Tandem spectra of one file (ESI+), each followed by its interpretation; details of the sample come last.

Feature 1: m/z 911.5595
strong (>30%): 283.0189 [C6H13NaO9P+]
medium (5-30%): 572.4629 629.5451 651.5283
weak (<5%): 676.7491
ID: Lipid PI 38:3 (C47H85O13P, [M+Na]+); chains and positions are not fixed.

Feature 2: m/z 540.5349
strong (>30%): 540.5353 [precursor]
medium (5-30%): 256.2636 [C16H34NO+] 283.2641 [C18H35O2+] 311.2939 [C20H39O2+]
weak (<5%): 151.1328 197.0477 284.2952 [C18H38NO+] 387.0304 444.7508
ID: Ion formula C34H70NO3+; adduct and structure open.

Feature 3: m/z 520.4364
strong (>30%): 177.0547 [C10H9O3+]
medium (5-30%): 57.0703 [C4H9+] 233.1171 [C14H17O3+] 262.2528 [C18H32N+] 263.2565 264.2607
weak (<5%): 71.0856 [C5H11+] 84.0707 205.1224 [C13H17O2+]
ID: Ion C32H58NO4+, likely [M+NH4]+ of C32H54O4; structure open. Class: Cinnamic acids and derivatives.
Chance of each structure for C32H54O4 [M+NH4]+: Docosyl trans-ferulate, CCCCCCCCCCCCCCCCCCCCCCOC(=O)C=Cc1ccc(O)c(OC)c1, p=0.10; CCCCCCCCCCCCCCCCCCOC(=O)C=Cc1ccc(OCC(C)C)c(OC)c1 (in silico), p=0.06; other, p=0.84

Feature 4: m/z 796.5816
strong (>30%): 184.0734 [C5H15NO4P+]
ID: The ion is best explained as C45H83NO8P+.

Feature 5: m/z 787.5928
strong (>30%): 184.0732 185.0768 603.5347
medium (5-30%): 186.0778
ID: Unassigned.

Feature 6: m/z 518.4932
strong (>30%): 262.2530 [C18H32N+]
medium (5-30%): 250.2538 [C17H32N+] 280.2639 [C18H34NO+] 518.4918 [precursor]
ID: Ion formula C34H64NO2+; adduct and structure open.

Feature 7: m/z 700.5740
strong (>30%): 264.2685 [C18H34N+]
medium (5-30%): 461.8776 502.5009 520.5069 [C34H66NO2+]
weak (<5%): 211.2702 463.4839
ID: Level 3: HexCer 18:1;O2/16:0 | C40H77NO8 | [M+H]+.

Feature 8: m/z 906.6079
strong (>30%): 629.5509 [C41H73O4+]
weak (<5%): 303.1852 547.5640
ID: phosphatidylinositol; PI 38:3; C47H85O13P; [M+NH4]+.

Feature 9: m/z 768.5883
strong (>30%): 184.0734 [C5H15NO4P+] 340.2926 627.5260
medium (5-30%): 81.0700 [C6H9+] 119.0859 [C9H11+] 265.2517 [C18H33O+] 339.2904 [C21H39O3+] 341.2955 625.5161 [C34H74O7P+] 626.5236
ID: Level 3: PC O-36:4 | C44H82NO7P | [M+H]+.

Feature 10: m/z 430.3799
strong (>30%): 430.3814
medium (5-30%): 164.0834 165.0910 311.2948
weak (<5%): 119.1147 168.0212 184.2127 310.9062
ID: Not annotated.

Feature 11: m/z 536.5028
strong (>30%): 262.2527 [C18H32N+] 264.2680 [C18H34N+]
medium (5-30%): 280.2640 [C18H34NO+] 518.4970
weak (<5%): 181.0916 248.2670 250.2562 262.2777
ID: Ion C34H66NO3+, likely [M+H]+ of C34H65NO3; structure open.

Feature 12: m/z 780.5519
strong (>30%): 146.9819 [C2H5NaO4P+] 184.0735 597.4877
medium (5-30%): 86.0962 [C5H12N+] 96.0225 185.0761 186.0783 248.0669 [C7H16NNaO5P+] 408.8810 575.5031 702.3597 721.4728 780.5485 [precursor]
weak (<5%): 65.0241 [CH5O3+]
ID: Ion formula C42H80NNaO8P+; adduct and structure open.

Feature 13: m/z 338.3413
strong (>30%): 303.3044 [C22H39+] 321.3154 [C22H41O+] 338.3417 [precursor]
medium (5-30%): 57.0702 [C4H9+] 69.0699 [C5H9+] 71.0856 [C5H11+] 81.0701 [C6H9+] 83.0857 [C6H11+] 95.0856 [C7H11+] 97.1014 [C7H13+] 100.0758 [C5H10NO+] 109.1012 [C8H13+] 111.0805 [C7H11O+] 111.1170 [C8H15+] 114.0913 [C6H12NO+] 121.1010 [C9H13+] 123.1166 [C9H15+] 125.1325 [C9H17+] 128.1070 [C7H14NO+] 135.1167 [C10H15+] 149.1327 [C11H17+] 163.1482 [C12H19+]
ID: C22H43NO, seen as [M+H]+: FA 22:1 amide.

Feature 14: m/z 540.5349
strong (>30%): 540.5355 [precursor]
medium (5-30%): 256.2639 [C16H34NO+] 284.2951 [C18H38NO+] 311.2948 [C20H39O2+]
weak (<5%): 89.0052 106.1025 112.0749 [C6H10NO+] 283.2647
ID: Ion formula C34H70NO3+; adduct and structure open.

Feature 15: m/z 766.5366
strong (>30%): 184.0735 [C5H15NO4P+] 625.5192 [C41H69O4+]
medium (5-30%): 339.2893 [C21H39O3+]
weak (<5%): 95.0856 [C7H11+]
ID: Ion formula C43H77NO8P+; adduct and structure open.

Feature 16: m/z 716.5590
strong (>30%): 184.0733 [C5H15NO4P+] 575.5032 [C37H67O4+]
medium (5-30%): 265.2520 [C18H33O+]
weak (<5%): 95.0858 [C7H11+]
ID: ether phosphatidylcholine; PC O-32:2; C40H78NO7P; [M+H]+.

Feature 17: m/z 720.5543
strong (>30%): 184.0733 [C5H15NO4P+]
weak (<5%): 185.0772 186.0779
ID: [M+H]+ of PC 31:0, C39H78NO8P (rule-based lipid annotation).

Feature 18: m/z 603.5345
strong (>30%): 95.0856 [C7H11+] 341.3048 [C21H41O3+] 603.5366 [precursor]
medium (5-30%): 57.0702 [C4H9+] 67.0545 [C5H7+] 69.0700 [C5H9+] 71.0856 [C5H11+] 81.0700 [C6H9+] 83.0855 [C6H11+] 85.1011 [C6H13+] 97.1012 [C7H13+] 109.1011 [C8H13+] 111.1168 [C8H15+] 123.1167 [C9H15+] 137.1326 [C10H17+]
weak (<5%): 91.0546 [C7H7+] 121.1012 [C9H13+] 135.1165 [C10H15+] 161.1327 [C12H17+] 175.1487 [C13H19+] 179.1799 [C13H23+] 267.2684 [C18H35O+]
ID: Ion formula C39H71O4+; adduct and structure open.

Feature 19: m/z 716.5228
strong (>30%): 184.0734 [C5H15NO4P+] 575.5037 [C37H67O4+]
medium (5-30%): 265.2522 [C18H33O+]
weak (<5%): 95.0856 [C7H11+] 237.2207 [C16H29O+]
ID: Ion formula C39H75NO8P+; adduct and structure open.

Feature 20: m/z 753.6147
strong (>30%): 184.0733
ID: No annotation.

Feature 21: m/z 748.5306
strong (>30%): 184.0735 [C5H15NO4P+]
medium (5-30%): 185.0766 186.0770 359.2581 [C23H35O3+]
ID: Ion formula C43H75NO7P+; adduct and structure open.

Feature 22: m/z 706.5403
strong (>30%): 184.0735 [C5H15NO4P+]
medium (5-30%): 185.0770
ID: Ion C38H77NO8P+, likely [M+H]+ of C38H76NO8P; structure open. Class: Glycerophospholipids.

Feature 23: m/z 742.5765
strong (>30%): 184.0734 [C5H15NO4P+]
medium (5-30%): 314.2764 601.5098
ID: Lipid: PC O-34:3 (C42H80NO7P, [M+H]+).

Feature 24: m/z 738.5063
strong (>30%): 120.9660 164.0083 [C2H8NNaO4P+] 597.4858 [C37H66NaO4+]
medium (5-30%): 184.0728 575.5070 695.4635 [C37H69NaO8P+] 738.4996 [precursor]
weak (<5%): 425.3510 584.0746
ID: Ion formula C39H74NNaO8P+; adduct and structure open.

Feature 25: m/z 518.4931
strong (>30%): 262.2530 [C18H32N+]
medium (5-30%): 250.2520 [C17H32N+] 264.2694 [C18H34N+] 280.2639 [C18H34NO+] 518.4907 [precursor]
ID: Ion formula C34H64NO2+; adduct and structure open.

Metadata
Organism or sample type: Homo sapiens
MS platform: Thermo Q Exactive Orbitrap
Study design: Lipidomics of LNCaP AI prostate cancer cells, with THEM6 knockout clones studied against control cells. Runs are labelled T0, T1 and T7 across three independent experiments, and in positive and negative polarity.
Extract: butanol-methanol (1:1)
Material: LNCaP AI cells
Method: positive polarity, reversed-phase C18
Strain: LNCaP AI
Sample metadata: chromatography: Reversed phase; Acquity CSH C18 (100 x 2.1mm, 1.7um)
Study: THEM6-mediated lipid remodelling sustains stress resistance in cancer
